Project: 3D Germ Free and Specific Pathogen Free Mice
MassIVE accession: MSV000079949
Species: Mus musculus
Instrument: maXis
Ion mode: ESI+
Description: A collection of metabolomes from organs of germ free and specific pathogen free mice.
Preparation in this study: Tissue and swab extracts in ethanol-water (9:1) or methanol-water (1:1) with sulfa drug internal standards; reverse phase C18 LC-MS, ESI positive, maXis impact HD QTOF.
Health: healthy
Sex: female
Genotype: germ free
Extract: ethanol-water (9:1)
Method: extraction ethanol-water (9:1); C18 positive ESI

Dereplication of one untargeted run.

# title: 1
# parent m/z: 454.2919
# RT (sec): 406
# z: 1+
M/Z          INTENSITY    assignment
48.072       15
59.948       12
98.987       16
109.104      17
111.078      13
124.015      14           C6H4O3+•
142.026      16           C2H9NO4P+
157.098      17
164.927      13
175.094      16
179.091      14
181.107      16
189.161      13
209.064      16
214.975      15
240.203      15
254.209      12
257.245      13
269.075      14
282.283      23
283.289      24
311.135      14
313.274      100          C19H37O3+ loss of C2H8NO4P
314.282      22
316.392      15
341.193      15
371.153      18
375.081      13
-> Level 3: LPE 16:0 | C21H44NO7P | [M+H]+.

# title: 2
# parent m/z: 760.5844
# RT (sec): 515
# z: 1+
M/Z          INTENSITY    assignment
87.084       10
125.000      13           C2H6O4P+
131.088      16
136.823      9
142.945      10
184.074      100          C5H15NO4P+
185.081      21           C9H13O4+
211.055      10
291.081      11
315.199      9
340.353      10
343.098      10
361.271      21
370.821      9
371.288      9
373.242      11
385.017      10
391.287      10           C27H37NO+•
391.342      9            C22H47O5+
429.257      10
463.273      10
483.172      9
485.351      10
497.322      9            C24H50O8P+
504.346      9            C26H51NO6P+
575.417      12
623.493      12
659.231      11
-> Level 3: PC 34:1 | C42H82NO8P | [M+H]+.

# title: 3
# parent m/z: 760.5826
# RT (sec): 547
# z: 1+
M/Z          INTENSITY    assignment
86.098       10
129.054      9            C6H9O3+
137.072      9
159.967      9
166.063      11           C5H13NO3P+
184.073      100          C5H15NO4P+
185.077      9
195.199      9
204.085      12
217.137      11
265.135      8
277.120      8            C12H22O5P+
344.794      9
373.309      9            C25H41O2+
375.301      8            C21H44O3P+
382.323      8
401.315      8
405.302      13
405.328      11
406.330      19           C25H44NO3+
431.162      8
431.348      11
452.322      8
459.115      8
629.313      8
653.329      8
757.346      9
760.577      19           C42H83NO8P+ precursor
-> PC 34:1, C42H82NO8P, [M+H]+; phosphatidylcholine by its class-specific fragments.

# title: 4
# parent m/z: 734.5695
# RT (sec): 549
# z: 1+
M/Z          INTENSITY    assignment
184.074      100          C5H15NO4P+
185.075      12
197.084      12           C13H11NO+•
221.115      12
237.111      14           C13H17O4+
253.836      12
269.066      10
278.147      11
290.108      11
322.282      12
353.168      12
353.967      10
361.264      13
365.238      12
373.240      15
377.256      12           C22H35NO4+•
377.297      24
378.289      12
390.267      11
418.242      13
419.231      13
431.352      11
435.262      13
437.193      11
449.367      16
617.457      13
715.680      11
734.569      17           C40H81NO8P+ precursor
-> Lipid: PC 32:0 (C40H80NO8P, [M+H]+).

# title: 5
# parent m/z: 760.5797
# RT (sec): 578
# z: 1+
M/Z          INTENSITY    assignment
86.101       7
124.090      5
146.013      5
161.901      5
165.086      6
184.073      100          C5H15NO4P+
185.079      10
219.210      6            C16H27+
220.156      7            C10H22NO4+
277.087      6
280.226      5            C17H30NO2+
326.165      6
345.115      5
347.790      5
361.301      7
364.253      5
403.041      5
505.011      6
530.035      7
536.903      5
568.102      7
583.941      5
599.474      5
605.497      5
672.526      6
684.118      5
711.617      7
760.580      14           C42H83NO8P+ precursor
-> Level 3: PC 34:1 | C42H82NO8P | [M+H]+.
